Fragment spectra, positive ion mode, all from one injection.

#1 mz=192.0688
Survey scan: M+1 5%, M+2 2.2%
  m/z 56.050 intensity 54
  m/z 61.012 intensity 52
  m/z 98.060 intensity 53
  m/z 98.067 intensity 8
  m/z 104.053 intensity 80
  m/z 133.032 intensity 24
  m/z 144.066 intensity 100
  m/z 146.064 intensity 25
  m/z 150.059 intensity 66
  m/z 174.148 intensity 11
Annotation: Neutral formula C7H13NO3S ([M+H]+); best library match N-acetyl-dl-methionine, SMILES CSCCC(NC(C)=O)C(=O)O. Ambiguous: CCCC(=O)NC(CS)C(=O)O fits too. (Carboxylic acids and derivatives). Observed at 4.0 min.
Annotated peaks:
- 56.050: C3H6N+
- 61.012: C2H5S+
- 98.060: C5H8NO+ loss of C2H6O2S
- 104.053: C4H10NS+ loss of C3H4O3
- 133.032: C5H9O2S+ loss of C2H5NO
- 144.066: C6H10NO3+ loss of CH4S
- 146.064: C6H12NOS+ loss of CH2O2
- 150.059: C5H12NO2S+ loss of C2H2O

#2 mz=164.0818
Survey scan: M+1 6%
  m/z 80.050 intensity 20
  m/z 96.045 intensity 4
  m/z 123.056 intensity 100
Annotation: Composition C8H10N3O+; not identified further. Class: Pyridines and derivatives. (p = 0.99). Observed at 4.3 min.
Annotated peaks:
- 80.050: C5H6N+ loss of C3H4N2O
- 96.045: C5H6NO+ loss of C3H4N2
- 123.056: C6H7N2O+ loss of C2H3N

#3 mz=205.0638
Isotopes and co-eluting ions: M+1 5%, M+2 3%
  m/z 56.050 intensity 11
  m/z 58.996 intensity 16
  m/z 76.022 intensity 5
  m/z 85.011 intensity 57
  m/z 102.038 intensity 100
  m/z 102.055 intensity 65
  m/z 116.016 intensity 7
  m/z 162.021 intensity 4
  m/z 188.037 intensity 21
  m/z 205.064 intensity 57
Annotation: Likely formula C7H12N2O3S ([M+H]+, ion C7H13N2O3S+). Class: Carboxylic acids and derivatives. (p = 0.78). Observed at 4.5 min.
Annotated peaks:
- 56.050: C3H6N+
- 58.996: C2H3S+
- 76.022: C2H6NS+
- 85.011: C4H5S+
- 102.038: C4H8NS+
- 102.055: C4H8NO2+
- 116.016: C4H6NOS+ loss of C3H7NO2
- 188.037: C7H10NO3S+ loss of NH3
- 205.064: precursor
Structure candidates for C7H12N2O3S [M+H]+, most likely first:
- 0.24 2-[(2-methyl-1,3-thiazolidine-4-carbonyl)amino]acetic acid, CC1NC(C(=O)NCC(=O)O)CS1
- 0.04 C=CSCC(N)C(=O)NCC(=O)O (in silico)
- 0.72 none of these

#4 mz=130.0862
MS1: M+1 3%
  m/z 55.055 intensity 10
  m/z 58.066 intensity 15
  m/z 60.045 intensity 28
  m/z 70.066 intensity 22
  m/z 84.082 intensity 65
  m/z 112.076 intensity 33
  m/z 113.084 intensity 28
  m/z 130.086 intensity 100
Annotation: Likely formula C6H11NO2 ([M+H]+, ion C6H12NO2+). (p = 0.70). Observed at 4.6 min.
Annotated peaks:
- 55.055: C4H7+ loss of C2H5NO2
- 58.066: C3H8N+ loss of C3H4O2
- 60.045: C2H6NO+ loss of C4H6O
- 70.066: C4H8N+ loss of C2H4O2
- 84.082: C5H10N+ loss of CH2O2
- 112.076: C6H10NO+ loss of H2O
- 130.086: precursor
Structure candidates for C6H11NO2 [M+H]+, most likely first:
- 0.28 Nipecotic acid, O=C(O)C1CCCNC1
- 0.72 none of these

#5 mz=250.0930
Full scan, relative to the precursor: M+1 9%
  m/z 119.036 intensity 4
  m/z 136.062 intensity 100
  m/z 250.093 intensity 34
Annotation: Likely formula C10H11N5O3 ([M+H]+, ion C10H12N5O3+). (p = 0.85). Observed at 4.7 min.
Annotated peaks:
- 119.036: C5H3N4+
- 136.062: C5H6N5+
- 250.093: precursor
Structure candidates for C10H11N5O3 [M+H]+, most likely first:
- 0.10 Nc1ncnc2c1ncn2C1OC(CO)C=C1O
- 0.06 Nc1ncnc2c1ncn2C1C=C(O)C(CO)O1 (in silico)
- 0.03 Nc1ncnc2c1ncn2C1OC(CO)C2OC21
- 0.81 none of these

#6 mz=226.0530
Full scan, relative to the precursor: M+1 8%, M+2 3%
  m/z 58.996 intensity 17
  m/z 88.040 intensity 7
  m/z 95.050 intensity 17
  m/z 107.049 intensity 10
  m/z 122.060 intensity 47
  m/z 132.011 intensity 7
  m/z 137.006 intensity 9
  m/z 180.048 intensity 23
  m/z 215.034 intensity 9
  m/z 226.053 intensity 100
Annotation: Likely formula C10H11NO3S ([M+H]+, ion C10H12NO3S+). Class: Carboxylic acids and derivatives. (p = 0.98). Observed at 5.1 min.
Annotated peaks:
- 58.996: C2H3S+
- 88.040: C3H6NO2+
- 95.050: C6H7O+
- 107.049: C7H7O+
- 122.060: C7H8NO+
- 132.011: C4H6NO2S+ loss of C6H6O
- 137.006: C7H5OS+ loss of C3H7NO2
- 180.048: C9H10NOS+ loss of CH2O2
- 226.053: precursor
Structure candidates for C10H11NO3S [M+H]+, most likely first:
- 0.23 2-(2-hydroxyphenyl)-1,3-thiazolidine-4-carboxylic acid, O=C(O)C1CSC(c2ccccc2O)N1
- 0.20 2-(4-hydroxyphenyl)-1,3-thiazolidine-4-carboxylic acid, O=C(O)C1CSC(c2ccc(O)cc2)N1
- 0.05 2-(3-hydroxyphenyl)-1,3-thiazolidine-4-carboxylic acid, O=C(O)C1CSC(c2cccc(O)c2)N1
- 0.52 none of these

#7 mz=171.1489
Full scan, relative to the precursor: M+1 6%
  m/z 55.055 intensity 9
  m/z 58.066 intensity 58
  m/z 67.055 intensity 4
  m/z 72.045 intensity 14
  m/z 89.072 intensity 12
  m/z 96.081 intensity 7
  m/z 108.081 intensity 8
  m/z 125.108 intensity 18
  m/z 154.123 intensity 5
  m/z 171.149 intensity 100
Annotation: Likely formula C9H18N2O ([M+H]+, ion C9H19N2O+). (p = 0.96). Observed at 5.8 min.
Annotated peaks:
- 55.055: C4H7+
- 58.066: C3H8N+
- 67.055: C5H7+
- 72.045: C3H6NO+ loss of C6H13N
- 89.072: C3H9N2O+ loss of C6H10
- 96.081: C6H10N+ loss of C3H9NO
- 108.081: C7H10N+ loss of C2H9NO
- 125.108: C7H13N2+ loss of C2H6O
- 154.123: C9H16NO+ loss of NH3
- 171.149: precursor

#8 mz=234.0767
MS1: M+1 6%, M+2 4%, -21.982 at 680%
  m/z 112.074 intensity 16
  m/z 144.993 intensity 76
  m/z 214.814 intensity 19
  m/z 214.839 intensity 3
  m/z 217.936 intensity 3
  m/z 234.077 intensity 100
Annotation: Composition C7H17NNaO4S+; not identified further. Class: Organic sulfonic acids and derivatives. (p = 0.91). Observed at 6.1 min.
Annotated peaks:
- 112.074: C4H11NNaO+
- 144.993: C3H6NaO3S+ loss of C4H11NO
- 234.077: precursor
Structure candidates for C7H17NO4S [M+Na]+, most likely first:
- 0.12 C[N+](C)(CCO)CCCS(=O)(=O)[O-]
- 0.88 none of these

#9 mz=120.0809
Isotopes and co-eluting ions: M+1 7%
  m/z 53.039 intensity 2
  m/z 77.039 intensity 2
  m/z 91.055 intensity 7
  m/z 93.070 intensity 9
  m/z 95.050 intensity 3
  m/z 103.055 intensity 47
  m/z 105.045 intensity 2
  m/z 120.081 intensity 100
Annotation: Composition C8H10N+; not identified further. (p = 1.00). Observed at 6.5 min.
Annotated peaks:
- 53.039: C4H5+ loss of C4H5N
- 77.039: C6H5+ loss of C2H5N
- 91.055: C7H7+ loss of CH3N
- 93.070: C7H9+ loss of HCN
- 103.055: C8H7+ loss of NH3
- 120.081: precursor

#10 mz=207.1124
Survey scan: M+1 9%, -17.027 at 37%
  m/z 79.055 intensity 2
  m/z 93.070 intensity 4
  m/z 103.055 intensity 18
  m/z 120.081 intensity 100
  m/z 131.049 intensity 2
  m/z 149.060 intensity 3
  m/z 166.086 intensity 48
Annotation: Composition C11H15N2O2+; not identified further. Class: Carboxylic acids and derivatives. (p = 1.00). Observed at 6.8 min.
Annotated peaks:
- 103.055: C8H7+
- 120.081: C8H10N+ loss of C3H5NO2
- 166.086: C9H12NO2+ loss of C2H3N

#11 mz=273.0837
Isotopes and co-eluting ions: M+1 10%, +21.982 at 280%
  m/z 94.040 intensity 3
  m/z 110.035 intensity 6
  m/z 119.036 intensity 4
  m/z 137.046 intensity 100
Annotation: Composition C10H9N8O2+; not identified further. Class: Imidazopyrimidines. (p = 0.98). Observed at 6.9 min.
Annotated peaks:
- 110.035: C4H4N3O+
- 119.036: C5H3N4+
- 137.046: C5H5N4O+

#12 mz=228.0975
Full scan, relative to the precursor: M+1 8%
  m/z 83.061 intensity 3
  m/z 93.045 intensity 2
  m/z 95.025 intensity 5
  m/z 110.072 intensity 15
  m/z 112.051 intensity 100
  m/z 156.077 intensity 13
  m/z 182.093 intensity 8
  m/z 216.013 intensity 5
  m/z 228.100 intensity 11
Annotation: Composition C9H14N3O4+; not identified further. Class: Pyrimidine nucleosides. (p = 1.00). Observed at 7.1 min.
Annotated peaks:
- 95.025: C4H3N2O+
- 110.072: C5H8N3+
- 112.051: C4H6N3O+
- 156.077: C6H10N3O2+ loss of C3H4O2
- 182.093: C8H12N3O2+ loss of CH2O2
- 228.100: precursor

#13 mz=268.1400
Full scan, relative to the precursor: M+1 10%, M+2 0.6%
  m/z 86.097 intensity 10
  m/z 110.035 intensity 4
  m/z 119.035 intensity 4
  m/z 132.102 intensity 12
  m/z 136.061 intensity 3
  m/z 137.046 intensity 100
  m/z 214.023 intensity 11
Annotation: Likely formula C11H17N5O3 ([M+H]+, ion C11H18N5O3+). Class: Carboxylic acids and derivatives. (p = 0.89). Observed at 7.2 min.
Annotated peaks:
- 86.097: C5H12N+
- 119.035: C5H3N4+
- 132.102: C6H14NO2+
- 137.046: C5H5N4O+

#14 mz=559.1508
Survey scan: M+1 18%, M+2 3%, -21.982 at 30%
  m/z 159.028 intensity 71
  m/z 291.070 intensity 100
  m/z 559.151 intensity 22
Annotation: Composition C20H24N8NaO10+; not identified further. (p = 0.98). Observed at 7.4 min.
Annotated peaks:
- 159.028: C5H4N4NaO+
- 559.151: precursor

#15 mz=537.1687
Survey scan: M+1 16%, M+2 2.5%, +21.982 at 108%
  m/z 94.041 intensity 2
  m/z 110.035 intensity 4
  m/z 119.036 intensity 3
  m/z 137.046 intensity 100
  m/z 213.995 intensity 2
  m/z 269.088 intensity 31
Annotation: Composition C20H25N8O10+; not identified further. Class: Purine nucleosides. (p = 0.98). Observed at 7.5 min.
Annotated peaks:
- 110.035: C4H4N3O+
- 137.046: C5H5N4O+
Structure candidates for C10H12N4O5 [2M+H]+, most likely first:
- 0.30 Inosine, O=c1nc[nH]c2c1ncn2C1OC(CO)C(O)C1O
- 0.04 2-(hydroxymethyl)-5-(7H-purin-6-yloxy)oxolane-3,4-diol, OCC1OC(Oc2ncnc3nc[nH]c23)C(O)C1O
- 0.66 none of these

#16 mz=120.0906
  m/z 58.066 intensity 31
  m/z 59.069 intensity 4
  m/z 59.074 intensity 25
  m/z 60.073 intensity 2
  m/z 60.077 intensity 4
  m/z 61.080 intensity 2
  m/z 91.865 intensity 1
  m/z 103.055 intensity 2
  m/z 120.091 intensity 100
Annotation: Unknown. Observed at 7.8 min.

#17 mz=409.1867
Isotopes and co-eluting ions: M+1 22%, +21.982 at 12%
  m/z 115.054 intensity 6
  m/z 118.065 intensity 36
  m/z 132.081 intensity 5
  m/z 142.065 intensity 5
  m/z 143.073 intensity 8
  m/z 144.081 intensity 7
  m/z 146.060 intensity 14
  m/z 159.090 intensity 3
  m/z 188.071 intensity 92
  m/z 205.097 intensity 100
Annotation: Composition C22H25N4O4+; not identified further. (p = 1.00). Observed at 8.1 min.
Annotated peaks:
- 115.054: C9H7+
- 118.065: C8H8N+
- 132.081: C9H10N+
- 142.065: C10H8N+
- 144.081: C10H10N+
- 146.060: C9H8NO+
- 188.071: C11H10NO2+
- 205.097: C11H13N2O2+

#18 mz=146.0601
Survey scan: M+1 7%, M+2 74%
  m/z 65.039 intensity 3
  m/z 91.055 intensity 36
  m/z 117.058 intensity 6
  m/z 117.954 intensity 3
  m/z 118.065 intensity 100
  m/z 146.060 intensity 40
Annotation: Composition C9H8NO+; not identified further. (p = 1.00). Observed at 8.1 min.
Annotated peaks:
- 91.055: C7H7+ loss of C2HNO
- 118.065: C8H8N+ loss of CO
- 146.060: precursor

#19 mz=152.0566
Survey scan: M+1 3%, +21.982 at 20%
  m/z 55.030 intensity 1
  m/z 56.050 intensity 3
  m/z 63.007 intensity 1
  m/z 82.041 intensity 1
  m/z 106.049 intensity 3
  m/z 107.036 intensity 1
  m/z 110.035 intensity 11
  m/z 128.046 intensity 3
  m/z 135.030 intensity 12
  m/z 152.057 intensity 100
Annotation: Composition C5H6N5O+; not identified further. Class: Imidazopyrimidines. (p = 1.00). Observed at 8.4 min.
Annotated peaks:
- 55.030: C2H3N2+ loss of C3H3N3O
- 56.050: C3H6N+ loss of C2N4O
- 82.041: C3H4N3+ loss of C2H2N2O
- 107.036: C4H3N4+ loss of CH3NO
- 110.035: C4H4N3O+ loss of CH2N2
- 135.030: C5H3N4O+ loss of NH3
- 152.057: precursor

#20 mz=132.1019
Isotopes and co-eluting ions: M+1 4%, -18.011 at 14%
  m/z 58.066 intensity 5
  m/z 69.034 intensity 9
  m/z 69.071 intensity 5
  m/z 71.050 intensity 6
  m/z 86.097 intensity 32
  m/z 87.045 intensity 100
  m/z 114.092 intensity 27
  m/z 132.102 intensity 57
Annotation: Likely formula C6H13NO2 ([M+H]+, ion C6H14NO2+). (p = 0.98). Observed at 8.4 min.
Annotated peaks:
- 58.066: C3H8N+ loss of C3H6O2
- 69.034: C4H5O+ loss of C2H9NO
- 69.071: C5H9+ loss of CH5NO2
- 71.050: C4H7O+ loss of C2H7NO
- 86.097: C5H12N+ loss of CH2O2
- 87.045: C4H7O2+ loss of C2H7N
- 114.092: C6H12NO+ loss of H2O
- 132.102: precursor
Structure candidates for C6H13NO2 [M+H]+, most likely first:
- 0.50 4-(dimethylamino)butanoic acid, CN(C)CCCC(=O)O
- 0.50 none of these

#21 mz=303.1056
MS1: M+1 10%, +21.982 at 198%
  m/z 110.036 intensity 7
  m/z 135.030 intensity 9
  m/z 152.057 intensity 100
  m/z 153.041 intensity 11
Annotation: Composition C10H11N10O2+; not identified further. Class: Imidazopyrimidines. (p = 0.92). Observed at 8.6 min.
Annotated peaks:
- 110.036: C4H4N3O+
- 135.030: C5H3N4O+
- 152.057: C5H6N5O+
- 153.041: C5H5N4O2+

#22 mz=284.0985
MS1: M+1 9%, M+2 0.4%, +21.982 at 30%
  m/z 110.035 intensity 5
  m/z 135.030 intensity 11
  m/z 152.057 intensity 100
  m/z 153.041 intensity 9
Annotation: Likely formula C10H13N5O5 ([M+H]+, ion C10H14N5O5+). Class: Purine nucleosides. (p = 1.00). Observed at 8.8 min.
Annotated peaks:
- 110.035: C4H4N3O+
- 135.030: C5H3N4O+
- 152.057: C5H6N5O+
- 153.041: C5H5N4O2+
Structure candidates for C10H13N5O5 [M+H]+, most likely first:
- 0.43 Guanosine, Nc1nc2c(ncn2C2OC(CO)C(O)C2O)c(=O)[nH]1
- 0.57 none of these

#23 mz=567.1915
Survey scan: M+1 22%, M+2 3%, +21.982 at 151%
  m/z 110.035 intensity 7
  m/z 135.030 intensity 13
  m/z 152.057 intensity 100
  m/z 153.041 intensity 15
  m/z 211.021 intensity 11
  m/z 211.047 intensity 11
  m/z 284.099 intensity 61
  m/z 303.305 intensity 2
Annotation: Composition C20H27N10O10+; not identified further. Class: Purine nucleosides. (p = 0.90). Observed at 9.0 min.
Annotated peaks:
- 110.035: C4H4N3O+
- 135.030: C5H3N4O+
- 152.057: C5H6N5O+
- 153.041: C5H5N4O2+

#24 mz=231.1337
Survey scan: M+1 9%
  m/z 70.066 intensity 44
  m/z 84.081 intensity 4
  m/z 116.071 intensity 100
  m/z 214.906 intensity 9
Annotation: Composition C10H19N2O4+; not identified further. Class: Carboxylic acids and derivatives. (p = 1.00). Observed at 9.2 min.
Annotated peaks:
- 70.066: C4H8N+
- 84.081: C5H10N+
- 116.071: C5H10NO2+

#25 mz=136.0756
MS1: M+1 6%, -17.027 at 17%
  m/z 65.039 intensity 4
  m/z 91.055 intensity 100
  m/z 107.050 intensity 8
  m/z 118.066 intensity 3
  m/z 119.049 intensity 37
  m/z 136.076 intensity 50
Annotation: Composition C8H10NO+; not identified further. (p = 1.00). Observed at 9.3 min.
Annotated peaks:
- 65.039: C5H5+ loss of C3H5NO
- 91.055: C7H7+ loss of CH3NO
- 107.050: C7H7O+ loss of CH3N
- 119.049: C8H7O+ loss of NH3
- 136.076: precursor

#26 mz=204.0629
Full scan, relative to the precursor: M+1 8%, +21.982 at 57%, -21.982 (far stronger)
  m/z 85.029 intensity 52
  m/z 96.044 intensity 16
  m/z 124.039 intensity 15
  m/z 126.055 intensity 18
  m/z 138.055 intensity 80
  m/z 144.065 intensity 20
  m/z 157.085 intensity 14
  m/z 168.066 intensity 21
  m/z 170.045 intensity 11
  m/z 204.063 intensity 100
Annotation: Composition C9H11NNaO3+; not identified further. This ion alone may not settle the call. (p = 0.98). Observed at 9.5 min.
Annotated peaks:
- 85.029: C4H5O2+
- 96.044: C5H6NO+
- 124.039: C6H6NO2+ loss of C3H5NaO
- 126.055: C6H8NO2+ loss of C3H3NaO
- 138.055: C7H8NO2+ loss of C2H3NaO
- 144.065: C6H10NO3+ loss of C3HNa
- 168.066: C8H10NO3+ loss of CHNa
- 204.063: precursor

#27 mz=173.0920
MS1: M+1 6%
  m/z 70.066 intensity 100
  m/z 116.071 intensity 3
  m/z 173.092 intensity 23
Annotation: Likely formula C7H12N2O3 ([M+H]+, ion C7H13N2O3+). Class: Carboxylic acids and derivatives. (p = 0.98). Observed at 9.5 min.
Annotated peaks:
- 70.066: C4H8N+
- 173.092: precursor
Structure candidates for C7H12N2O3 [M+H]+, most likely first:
- 0.24 H-pro-gly-oh, O=C(O)CNC(=O)C1CCCN1
- 0.16 Glycyl-L-proline, NCC(=O)N1CCCC1C(=O)O
- 0.60 none of these

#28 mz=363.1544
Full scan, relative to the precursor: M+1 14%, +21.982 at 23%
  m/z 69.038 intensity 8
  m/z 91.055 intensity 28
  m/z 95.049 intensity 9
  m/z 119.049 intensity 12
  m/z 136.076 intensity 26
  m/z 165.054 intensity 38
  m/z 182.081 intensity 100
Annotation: Composition C18H23N2O6+; not identified further. Class: Carboxylic acids and derivatives. (p = 1.00). Observed at 9.5 min.
Annotated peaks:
- 91.055: C7H7+
- 95.049: C6H7O+
- 119.049: C8H7O+
- 136.076: C8H10NO+
- 165.054: C9H9O3+
- 182.081: C9H12NO3+

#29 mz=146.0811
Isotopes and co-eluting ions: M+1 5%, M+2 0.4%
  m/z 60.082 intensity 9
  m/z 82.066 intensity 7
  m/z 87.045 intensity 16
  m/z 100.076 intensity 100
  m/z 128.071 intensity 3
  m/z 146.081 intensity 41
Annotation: Likely formula C6H11NO3 ([M+H]+, ion C6H12NO3+). Class: Carboxylic acids and derivatives. (p = 0.98). Observed at 9.5 min.
Annotated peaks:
- 60.082: C3H10N+ loss of C3H2O3
- 82.066: C5H8N+ loss of CH2O2 + H2O
- 87.045: C4H7O2+ loss of C2H5NO
- 100.076: C5H10NO+ loss of CH2O2
- 146.081: precursor
Structure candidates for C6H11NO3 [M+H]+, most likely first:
- 0.11 CN1CC(O)CC1C(=O)O
- 0.03 O=C(O)C1CCC(O)CN1
- 0.86 none of these

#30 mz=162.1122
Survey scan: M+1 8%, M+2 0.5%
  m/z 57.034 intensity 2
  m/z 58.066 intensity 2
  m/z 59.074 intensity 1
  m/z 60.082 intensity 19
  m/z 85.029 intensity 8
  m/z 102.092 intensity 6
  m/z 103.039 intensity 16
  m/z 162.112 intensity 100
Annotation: Composition C7H16NO3+; not identified further. Class: Organonitrogen compounds. (p = 1.00). Observed at 9.6 min.
Annotated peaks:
- 57.034: C3H5O+
- 58.066: C3H8N+
- 60.082: C3H10N+
- 85.029: C4H5O2+ loss of C3H11NO
- 102.092: C5H12NO+ loss of C2H4O2
- 103.039: C4H7O3+ loss of C3H9N
- 162.112: precursor

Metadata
Organism or sample type: Mus musculus
Mass spectrometer: Thermo Q Exactive HF hybrid Orbitrap
Preparation in this study: Retinas (six pooled per replicate) bead-homogenized, extracted with 80% methanol, dried, reconstituted in water; HILIC (SeQuant ZIC-pHILIC) LC-MS/MS on Q Exactive HF Orbitrap.
Material: Retina
Method: HILIC; SeQuant ZIC-pHILIC (150 x 2.1mm, 5um)
Extract: 80% methanol
Strain: C57BL/6J
Health: hyperglycemia-associated retinopathy (phase I ROP model)
Treatment: streptozotocin 50 mg/kg/day i.p. P1-P9
Time: postnatal day 10
Title: Postnatal hyperglycemia alters amino acid profile in retinas
Repository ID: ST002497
